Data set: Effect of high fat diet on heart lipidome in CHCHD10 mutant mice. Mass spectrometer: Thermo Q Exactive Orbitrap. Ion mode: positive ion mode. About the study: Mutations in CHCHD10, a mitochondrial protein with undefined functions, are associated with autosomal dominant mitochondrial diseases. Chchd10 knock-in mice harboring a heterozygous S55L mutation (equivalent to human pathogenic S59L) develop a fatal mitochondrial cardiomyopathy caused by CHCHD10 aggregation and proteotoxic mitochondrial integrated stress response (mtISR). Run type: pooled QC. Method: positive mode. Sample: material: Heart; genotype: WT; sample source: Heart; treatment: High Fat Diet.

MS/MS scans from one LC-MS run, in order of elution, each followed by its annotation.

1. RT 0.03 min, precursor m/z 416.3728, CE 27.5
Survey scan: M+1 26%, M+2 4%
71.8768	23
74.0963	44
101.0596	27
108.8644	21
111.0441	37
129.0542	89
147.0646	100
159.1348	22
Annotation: Ion formula C24H50NO4+; adduct and structure open. Class: Fatty Acyls. (p = 1.00).
Assigned peaks: 101.0596: C5H9O2+; 111.0441: C6H7O2+; 129.0542: C6H9O3+; 147.0646: C6H11O4+

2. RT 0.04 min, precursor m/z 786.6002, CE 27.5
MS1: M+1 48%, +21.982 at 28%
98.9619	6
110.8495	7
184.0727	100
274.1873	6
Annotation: Ion formula C44H85NO8P+; adduct and structure open. Class: Glycerophospholipids. (p = 1.00)

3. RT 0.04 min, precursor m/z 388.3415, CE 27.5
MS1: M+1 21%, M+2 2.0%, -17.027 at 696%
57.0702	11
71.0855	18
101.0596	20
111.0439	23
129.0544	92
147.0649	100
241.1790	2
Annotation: [M+NH4]+ of C22H42O4: Di(2-ethylhexyl) adipate, CCCCC(CC)COC(=O)CCCCC(=O)OCC(CC)CCCC, or an isomer much like it. Class: Fatty Acyls. (p = 0.96).
Assigned peaks: 57.0702: C4H9+; 71.0855: C5H11+; 101.0596: C5H9O2+; 111.0439: C6H7O2+; 129.0544: C6H9O3+; 147.0649: C6H11O4+
Ranked candidates for C22H42O4 [M+NH4]+: Di(2-ethylhexyl) adipate, CCCCC(CC)COC(=O)CCCCC(=O)OCC(CC)CCCC: 0.47; something else: 0.53

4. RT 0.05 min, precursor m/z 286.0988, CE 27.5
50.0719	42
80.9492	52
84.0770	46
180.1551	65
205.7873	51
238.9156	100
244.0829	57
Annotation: No annotation.

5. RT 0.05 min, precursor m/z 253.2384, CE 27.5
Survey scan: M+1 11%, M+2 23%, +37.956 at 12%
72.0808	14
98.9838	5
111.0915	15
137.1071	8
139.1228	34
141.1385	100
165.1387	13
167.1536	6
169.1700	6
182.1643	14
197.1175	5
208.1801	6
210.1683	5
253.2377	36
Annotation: Ion formula C14H29N4+; adduct and structure open. (p = 0.92).
Assigned peaks: 72.0808: C4H10N+; 111.0915: C6H11N2+; 137.1071: C8H13N2+; 139.1228: C8H15N2+; 141.1385: C8H17N2+; 165.1387: C10H17N2+; 167.1536: C10H19N2+; 169.1700: C10H21N2+; 182.1643: C10H20N3+; 208.1801: C12H22N3+; 253.2377: C14H29N4+ precursor

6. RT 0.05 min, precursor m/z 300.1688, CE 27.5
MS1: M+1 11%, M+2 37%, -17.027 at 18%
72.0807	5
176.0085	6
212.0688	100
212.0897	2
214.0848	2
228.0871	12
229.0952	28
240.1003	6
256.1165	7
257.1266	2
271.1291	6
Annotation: No confident match or formula.

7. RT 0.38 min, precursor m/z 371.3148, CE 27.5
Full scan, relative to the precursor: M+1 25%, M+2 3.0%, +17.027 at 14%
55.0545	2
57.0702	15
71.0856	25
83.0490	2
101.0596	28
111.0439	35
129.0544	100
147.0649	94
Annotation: Putatively Di(2-ethylhexyl) adipate (C22H42O4, [M+H]+): CCCCC(CC)COC(=O)CCCCC(=O)OCC(CC)CCCC. Class: Lipids and lipid-like molecules > Fatty Acyls.
Assigned peaks: 55.0545: C4H7+; 57.0702: C4H9+ (*CCCC); 71.0856: C5H11+; 101.0596: C5H9O2+; 111.0439: C6H7O2+; 129.0544: C6H9O3+; 147.0649: C6H11O4+

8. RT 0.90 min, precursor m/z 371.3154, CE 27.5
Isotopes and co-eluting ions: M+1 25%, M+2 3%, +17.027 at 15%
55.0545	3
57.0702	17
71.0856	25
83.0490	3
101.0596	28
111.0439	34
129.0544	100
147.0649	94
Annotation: C22H42O4, seen as [M+H]+. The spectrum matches Di(2-ethylhexyl) adipate, CCCCC(CC)COC(=O)CCCCC(=O)OCC(CC)CCCC (MSI level 2). Compound class: Lipids and lipid-like molecules / Fatty Acyls.
Assigned peaks: 55.0545: C4H7+; 57.0702: C4H9+ (*CCCC); 71.0856: C5H11+; 101.0596: C5H9O2+; 111.0439: C6H7O2+; 129.0544: C6H9O3+; 147.0649: C6H11O4+

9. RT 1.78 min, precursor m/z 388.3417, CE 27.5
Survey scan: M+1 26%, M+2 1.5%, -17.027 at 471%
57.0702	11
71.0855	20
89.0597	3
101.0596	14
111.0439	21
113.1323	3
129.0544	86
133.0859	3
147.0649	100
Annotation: Ion formula C22H46NO4+; adduct and structure open. Class: Fatty Acyls. (p = 1.00).
Assigned peaks: 57.0702: C4H9+; 71.0855: C5H11+; 101.0596: C5H9O2+; 111.0439: C6H7O2+; 129.0544: C6H9O3+; 147.0649: C6H11O4+

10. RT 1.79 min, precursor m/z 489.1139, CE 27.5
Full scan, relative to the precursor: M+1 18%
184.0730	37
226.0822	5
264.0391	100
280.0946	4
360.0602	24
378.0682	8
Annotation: Level 2: Citicoline | C14H26N4O11P2 | [M+H]+ | C[N+](C)(C)CCOP(=O)([O-])OP(=O)(O)OCC1OC(n2ccc(N)nc2=O)C(O)C1O. Belongs to Nucleosides, nucleotides, and analogues > Pyrimidine nucleotides.
Assigned peaks: 226.0822: C9H12N3O4+ (*CC1OC(n2ccc(N)nc2=O)C(O)C1O); 280.0946: C10H19NO6P+

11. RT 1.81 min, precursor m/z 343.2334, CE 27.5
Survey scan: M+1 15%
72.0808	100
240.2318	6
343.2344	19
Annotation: Ion formula C16H31N4O4+; adduct and structure open. (p = 0.97).
Assigned peaks: 72.0808: C4H10N+; 240.2318: C15H30NO+; 343.2344: C16H31N4O4+ precursor

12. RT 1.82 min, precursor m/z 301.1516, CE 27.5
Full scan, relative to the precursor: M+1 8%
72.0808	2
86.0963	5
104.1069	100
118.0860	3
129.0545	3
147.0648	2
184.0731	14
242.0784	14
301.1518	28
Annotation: Precursor ion composition C10H26N2O6P+; no structure assigned.
Assigned peaks: 86.0963: C5H12N+; 104.1069: C5H14NO+; 242.0784: C7H17NO6P+; 301.1518: C10H26N2O6P+ precursor

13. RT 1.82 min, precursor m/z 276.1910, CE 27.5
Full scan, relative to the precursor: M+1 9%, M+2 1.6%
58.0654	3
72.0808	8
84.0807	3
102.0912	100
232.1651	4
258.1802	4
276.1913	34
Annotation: C12H26N3O4+; most likely C12H25N3O4 as [M+H]+. No structure assigned. Class: Carboxylic acids and derivatives. (p = 0.71).
Assigned peaks: 72.0808: C4H10N+; 102.0912: C5H12NO+; 232.1651: C10H22N3O3+; 276.1913: C12H26N3O4+ precursor

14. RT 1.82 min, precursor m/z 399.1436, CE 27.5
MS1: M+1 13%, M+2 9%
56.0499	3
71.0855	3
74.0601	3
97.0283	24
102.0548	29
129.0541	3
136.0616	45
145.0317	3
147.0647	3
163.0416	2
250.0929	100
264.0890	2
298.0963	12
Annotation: Putatively S-adenosyl-L-methionine (C15H22N6O5S, [M+H]+): C[S+](CCC(N)C(=O)[O-])CC1OC(n2cnc3c(N)ncnc32)C(O)C1O Stereochemistry is not determined.
Assigned peaks: 56.0499: C3H6N+; 74.0601: C3H8NO+; 97.0283: C5H5O2+; 102.0548: C4H8NO2+; 136.0616: C5H6N5+ protonated adenine; 145.0317: C6H9O2S+; 163.0416: C6H11O3S+; 250.0929: C10H12N5O3+ (*CC1OC(n2cnc3c(N)ncnc32)C(O)C1O); 264.0890: C10H18NO5S+ (*C1OC(C[S+](C)CCC(N)C(=O)[O-])C(O)C1O); 298.0963: C11H16N5O3S+

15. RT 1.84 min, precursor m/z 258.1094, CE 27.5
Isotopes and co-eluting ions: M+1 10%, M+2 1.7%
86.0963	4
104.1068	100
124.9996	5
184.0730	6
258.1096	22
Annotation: [M]+, C8H21NO6P, C[N+](C)(C)CCOP(=O)(O)OCC(O)CO, Glycero-3-phosphocholine [level 2] Isomers are not excluded. Belongs to Lipids and lipid-like molecules > Glycerophospholipids.
Assigned peaks: 86.0963: C5H12N+; 104.1068: C5H14NO+; 124.9996: C2H6O4P+; 258.1096: C8H21NO6P+ precursor

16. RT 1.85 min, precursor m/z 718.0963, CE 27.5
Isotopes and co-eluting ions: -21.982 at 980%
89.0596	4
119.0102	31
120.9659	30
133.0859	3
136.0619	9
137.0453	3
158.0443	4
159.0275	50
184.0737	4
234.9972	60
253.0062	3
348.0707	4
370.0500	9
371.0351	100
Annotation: No confident match or formula.

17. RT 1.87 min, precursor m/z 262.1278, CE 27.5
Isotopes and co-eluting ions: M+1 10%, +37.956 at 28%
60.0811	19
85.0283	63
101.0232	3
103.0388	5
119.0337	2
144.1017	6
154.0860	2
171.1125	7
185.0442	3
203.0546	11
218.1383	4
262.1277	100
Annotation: C11H19NO6, seen as [M+H]+: CAR 4:1;O2. Only the carbons, unsaturation and extra oxygens of the chain are known. Class: acylcarnitine.
Assigned peaks: 60.0811: C3H10N+; 85.0283: C4H5O2+; 101.0232: C4H5O3+; 103.0388: C4H7O3+; 144.1017: C7H14NO2+; 185.0442: C8H9O5+; 203.0546: C8H11O6+; 262.1277: C11H20NO6+ precursor

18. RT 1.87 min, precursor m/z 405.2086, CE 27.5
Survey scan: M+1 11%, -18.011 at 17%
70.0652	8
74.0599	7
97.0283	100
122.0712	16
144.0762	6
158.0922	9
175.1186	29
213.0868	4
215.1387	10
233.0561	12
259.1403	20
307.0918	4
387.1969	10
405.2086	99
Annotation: C15H29N6O7+; most likely C15H28N6O7 as [M+H]+. No structure assigned. (p = 0.90).
Assigned peaks: 70.0652: C4H8N+; 74.0599: C3H8NO+; 97.0283: C5H5O2+; 122.0712: C6H8N3+; 144.0762: C5H10N3O2+; 158.0922: C6H12N3O2+; 175.1186: C6H15N4O2+; 215.1387: C10H19N2O3+; 259.1403: C10H19N4O4+; 387.1969: C15H27N6O6+; 405.2086: C15H29N6O7+ precursor
Ranked candidates for C15H28N6O7 [M+H]+: Glu-Thr-Arg, CC(O)C(NC(=O)C(N)CCC(=O)O)C(=O)NC(CCCN=C(N)N)C(=O)O: 0.10; something else: 0.90

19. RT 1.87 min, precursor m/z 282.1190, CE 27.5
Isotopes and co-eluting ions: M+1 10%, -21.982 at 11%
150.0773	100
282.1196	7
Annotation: Ion formula C11H16N5O4+; adduct and structure open. (p = 0.92).
Assigned peaks: 150.0773: C6H8N5+; 282.1196: C11H16N5O4+ precursor

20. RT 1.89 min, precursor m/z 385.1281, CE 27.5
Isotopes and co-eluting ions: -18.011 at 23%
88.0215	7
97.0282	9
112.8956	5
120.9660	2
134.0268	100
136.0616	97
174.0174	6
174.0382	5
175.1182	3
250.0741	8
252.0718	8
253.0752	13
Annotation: S-adenosylhomocysteine, C14H20N6O5S, [M+H]+, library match (level 2). SMILES Nc1ncnc2c1ncn2C1OC(CSCCC(N)C(=O)O)C(O)C1O.
Assigned peaks: 88.0215: C3H6NS+; 97.0282: C5H5O2+; 134.0268: C4H8NO2S+ (*SCCC(N)C(=O)O); 136.0616: C5H6N5+ protonated adenine; 250.0741: C9H16NO5S+ (*C1OC(CSCCC(N)C(=O)O)C(O)C1O)

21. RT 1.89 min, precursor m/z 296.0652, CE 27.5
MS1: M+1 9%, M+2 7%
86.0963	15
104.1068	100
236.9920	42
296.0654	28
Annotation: [M+K]+ of C8H20NO6P: Glycero-3-phosphocholine, C[N+](C)(C)CCOP(=O)([O-])OCC(O)CO. Class: Glycerophospholipids. (p = 0.95).
Assigned peaks: 86.0963: C5H12N+; 104.1068: C5H14NO+ choline; 236.9920: C5H11KO6P+ (*CCOP(=O)([O-])OCC(O)CO); 296.0654: C8H20KNO6P+ precursor
Ranked candidates for C8H20NO6P [M+K]+: Glycero-3-phosphocholine, C[N+](C)(C)CCOP(=O)([O-])OCC(O)CO: 0.95; something else: 0.05

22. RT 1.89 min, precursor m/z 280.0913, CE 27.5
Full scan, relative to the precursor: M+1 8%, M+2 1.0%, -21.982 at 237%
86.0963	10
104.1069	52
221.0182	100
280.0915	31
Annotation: [M+Na]+ of C8H20NO6P: Glycero-3-phosphocholine, C[N+](C)(C)CCOP(=O)([O-])OCC(O)CO. Class: Glycerophospholipids. (p = 0.98).
Assigned peaks: 86.0963: C5H12N+; 104.1069: C5H14NO+ choline; 221.0182: C5H11NaO6P+ (*CCOP(=O)([O-])OCC(O)CO); 280.0915: C8H20NNaO6P+ precursor
Ranked candidates for C8H20NO6P [M+Na]+: Glycero-3-phosphocholine, C[N+](C)(C)CCOP(=O)([O-])OCC(O)CO: 0.98; something else: 0.02

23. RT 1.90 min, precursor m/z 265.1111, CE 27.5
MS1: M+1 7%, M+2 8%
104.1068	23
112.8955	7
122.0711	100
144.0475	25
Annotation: Ion formula C12H17N4OS+; adduct and structure open. Class: Diazines. (p = 1.00).
Assigned peaks: 122.0711: C6H8N3+; 144.0475: C6H10NOS+

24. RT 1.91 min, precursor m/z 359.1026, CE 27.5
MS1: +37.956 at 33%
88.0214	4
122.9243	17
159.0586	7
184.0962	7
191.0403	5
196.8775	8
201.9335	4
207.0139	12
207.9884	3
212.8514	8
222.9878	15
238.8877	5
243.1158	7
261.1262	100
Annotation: C11H24N2O7PS+; most likely C11H23N2O7PS as [M+H]+. No structure assigned. (p = 0.99).
Assigned peaks: 88.0214: C3H6NS+; 159.0586: C6H11N2OS+; 184.0962: C9H14NO3+; 261.1262: C11H21N2O3S+
Ranked candidates for C11H23N2O7PS [M+H]+: Phosphopantetheine, CC(C)(COP(=O)(O)O)C(O)C(=O)NCCC(=O)NCCS: 0.45; 4'-Phosphopantetheine, CC(C)(COO[PH](=O)O)C(O)C(=O)NCCC(=O)NCCS: 0.09; something else: 0.46

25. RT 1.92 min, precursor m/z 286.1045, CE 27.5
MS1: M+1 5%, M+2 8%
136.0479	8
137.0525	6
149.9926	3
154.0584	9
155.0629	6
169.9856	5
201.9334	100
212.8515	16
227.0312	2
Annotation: No annotation.

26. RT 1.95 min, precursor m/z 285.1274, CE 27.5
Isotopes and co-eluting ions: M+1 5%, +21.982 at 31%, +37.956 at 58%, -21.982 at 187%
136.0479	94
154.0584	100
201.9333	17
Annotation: Ion formula C8H18N6NaO4+; adduct and structure open. Another ion of the same compound would help confirm this. (p = 0.94).
Assigned peaks: 136.0479: C4H7N3NaO+; 154.0584: C4H9N3NaO2+

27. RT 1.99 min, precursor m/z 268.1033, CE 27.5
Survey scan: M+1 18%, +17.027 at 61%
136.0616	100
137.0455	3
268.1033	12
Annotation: Ion formula C10H14N5O4+; adduct and structure open. (p = 1.00).
Assigned peaks: 136.0616: C5H6N5+; 268.1033: C10H14N5O4+ precursor
Ranked candidates for C10H13N5O4 [M+H]+: Adenosine, Nc1ncnc2c1ncn2C1OC(CO)C(O)C1O: 0.34; 2-(6-aminopurin-9-yl)oxane-3,4,5-triol, Nc1ncnc2c1ncn2C1OCC(O)C(O)C1O: 0.04; 2-(6-aminopurin-9-yl)-5-methoxyoxolane-3,4-diol, COC1OC(n2cnc3c(N)ncnc32)C(O)C1O: 0.03; something else: 0.59

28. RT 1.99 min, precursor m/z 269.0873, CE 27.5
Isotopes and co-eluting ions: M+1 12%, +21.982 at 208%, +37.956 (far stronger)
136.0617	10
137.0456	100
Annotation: [M+H]+ of C10H12N4O5: Inosine, O=c1nc[nH]c2c1ncn2C1OC(CO)C(O)C1O. Class: Purine nucleosides. (p = 0.91).
Assigned peaks: 137.0456: C5H5N4O+ (*n1cnc2c(=O)nc[nH]c21)
Ranked candidates for C10H12N4O5 [M+H]+: Inosine, O=c1nc[nH]c2c1ncn2C1OC(CO)C(O)C1O: 0.91; something else: 0.09

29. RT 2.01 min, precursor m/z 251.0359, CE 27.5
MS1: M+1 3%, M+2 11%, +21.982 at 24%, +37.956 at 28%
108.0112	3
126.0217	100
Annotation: Ion formula C4H15N2O6S2+; adduct and structure open. (p = 0.94).
Assigned peaks: 126.0217: C2H8NO3S+

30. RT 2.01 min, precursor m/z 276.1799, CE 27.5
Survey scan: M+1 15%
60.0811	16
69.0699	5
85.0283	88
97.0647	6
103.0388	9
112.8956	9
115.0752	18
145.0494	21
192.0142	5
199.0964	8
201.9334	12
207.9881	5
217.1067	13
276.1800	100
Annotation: Level 3: CAR 6:0;O | C13H25NO5 | [M+H]+. The places of the oxygens and of any double bond are not determined.
Assigned peaks: 60.0811: C3H10N+; 69.0699: C5H9+; 85.0283: C4H5O2+; 97.0647: C6H9O+; 103.0388: C4H7O3+; 115.0752: C6H11O2+; 145.0494: C6H9O4+; 199.0964: C10H15O4+; 217.1067: C10H17O5+; 276.1800: C13H26NO5+ precursor
